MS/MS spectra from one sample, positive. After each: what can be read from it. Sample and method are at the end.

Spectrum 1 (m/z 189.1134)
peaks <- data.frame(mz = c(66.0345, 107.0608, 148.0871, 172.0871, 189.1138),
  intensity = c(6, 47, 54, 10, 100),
  ann = c("C4H4N+ (loss of C6H9N3)", "C6H7N2+ (loss of C4H6N2)", "C8H10N3+ (loss of C2H3N)", "C10H10N3+ (loss of NH3)", "C10H13N4+ (precursor)"))
Interpretation: Composition C10H13N4+; not identified further. Elutes at 709 s.

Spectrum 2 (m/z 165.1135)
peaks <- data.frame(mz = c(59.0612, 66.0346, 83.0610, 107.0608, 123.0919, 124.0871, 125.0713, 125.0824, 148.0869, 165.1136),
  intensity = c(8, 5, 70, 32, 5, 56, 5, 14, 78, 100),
  ann = c("C2H7N2+ (loss of C6H6N2)", "C4H4N+ (loss of C4H9N3)", "C4H7N2+ (loss of C4H6N2)", "C6H7N2+ (loss of C2H6N2)", "C7H11N2+ (loss of CH2N2)", "C6H10N3+ (loss of C2H3N)", NA, "C5H9N4+ (loss of C3H4)", "C8H10N3+ (loss of NH3)", "C8H13N4+ (precursor)"))
Interpretation: Composition C8H13N4+; not identified further. Elutes at 709 s.

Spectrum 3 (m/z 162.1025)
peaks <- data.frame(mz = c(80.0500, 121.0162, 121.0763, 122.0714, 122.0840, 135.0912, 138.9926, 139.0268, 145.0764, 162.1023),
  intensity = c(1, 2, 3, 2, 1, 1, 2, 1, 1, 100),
  ann = c("C5H6N+ (loss of C4H6N2)", NA, "C7H9N2+ (loss of C2H3N)", "C6H8N3+ (loss of C3H4)", "C7H10N2+•", "C8H11N2+ (loss of HCN)", NA, NA, "C9H9N2+ (loss of NH3)", "C9H12N3+ (precursor)"))
Interpretation: Composition C9H12N3+; not identified further. Elutes at 709 s.

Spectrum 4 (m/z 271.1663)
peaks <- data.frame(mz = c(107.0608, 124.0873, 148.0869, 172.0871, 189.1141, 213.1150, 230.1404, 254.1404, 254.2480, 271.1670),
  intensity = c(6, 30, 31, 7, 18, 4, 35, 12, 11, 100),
  ann = c("C6H7N2+ (loss of C8H12N4)", "C6H10N3+ (loss of C8H9N3)", "C8H10N3+ (loss of C6H9N3)", "C10H10N3+ (loss of C4H9N3)", "C10H13N4+ (loss of C4H6N2)", NA, "C12H16N5+ (loss of C2H3N)", "C14H16N5+ (loss of NH3)", NA, "C14H19N6+ (precursor)"))
Interpretation: Tentative composition C14H19N6+. Elutes at 710 s.

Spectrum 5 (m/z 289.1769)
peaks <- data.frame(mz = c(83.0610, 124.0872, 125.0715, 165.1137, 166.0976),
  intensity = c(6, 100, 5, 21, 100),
  ann = c("C4H7N2+", "C6H10N3+ (loss of C8H11N3O)", "C6H9N2O+ (loss of C8H12N4)", "C8H13N4+ (loss of C6H8N2O)", "C8H12N3O+ (loss of C6H9N3)"))
Interpretation: C14H21N6O+; most likely C14H20N6O as [M+H]+. No structure assigned. Elutes at 711 s.

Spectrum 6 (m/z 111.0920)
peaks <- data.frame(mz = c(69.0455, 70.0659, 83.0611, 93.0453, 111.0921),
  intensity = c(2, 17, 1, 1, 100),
  ann = c("C3H5N2+ (loss of C3H6)", "C4H8N+ (loss of C2H3N)", "C4H7N2+ (loss of C2H4)", NA, "C6H11N2+ (precursor)"))
Interpretation: Composition C6H11N2+; not identified further. Elutes at 708 s.

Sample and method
Sample origin: Rattus norvegicus
MS platform: Q Exactive
Study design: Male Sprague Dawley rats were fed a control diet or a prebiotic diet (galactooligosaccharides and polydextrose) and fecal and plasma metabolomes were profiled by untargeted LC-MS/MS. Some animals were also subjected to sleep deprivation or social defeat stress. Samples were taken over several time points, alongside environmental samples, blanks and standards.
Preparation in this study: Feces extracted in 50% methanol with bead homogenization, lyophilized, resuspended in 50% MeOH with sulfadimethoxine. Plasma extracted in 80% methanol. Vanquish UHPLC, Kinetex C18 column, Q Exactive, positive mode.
Extract: methanol-water methanol-water (1:1)
Sleep: sleep deprivation
Strain: Sprague Dawley
Method: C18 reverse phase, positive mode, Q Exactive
Material: feces
Latitude and longitude as deposited: 42.06 N, 87.67 W
Treatment: prebiotic diet (GOS and polydextrose)
Time: time point 4
Dataset: ONR Primary - Stool and Plasma
Tags: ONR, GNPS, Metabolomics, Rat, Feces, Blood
